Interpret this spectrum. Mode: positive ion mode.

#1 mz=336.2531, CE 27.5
- 15-100%: 301.2159 [C20H29O2+ (loss of H2O + NH3)] 232.0429 231.0408 217.1226 205.1224 [C13H17O2+] 191.1062 [C12H15O2+] 162.0378 161.0347 159.1167 [C12H15+] 135.1170 [C10H15+] 121.1015 [C9H13+] 119.0858 [C9H11+] 109.1015 [C8H13+] 107.0859 [C8H11+] 105.0704 [C8H9+] 95.0861 [C7H11+] 93.0704 [C7H9+] 91.0549 [C7H7+] 81.0706 [C6H9+] 79.0549 [C6H7+] 67.0551 [C5H7+]
- 0-15%: 153.0906 [C9H13O2+] 145.1011 [C11H13+] 139.0754 [C8H11O2+] 131.0854 [C10H11+] 111.0444 [C6H7O2+] 69.0706 [C5H9+] 55.0550 [C4H7+]
ID: C20H34NO3+; most likely C20H30O3 as [M+NH4]+. No structure assigned. Estimated probability 0.97.

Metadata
Study organism: Leonurus japonicus
Acquired on: Q Exactive
Dataset: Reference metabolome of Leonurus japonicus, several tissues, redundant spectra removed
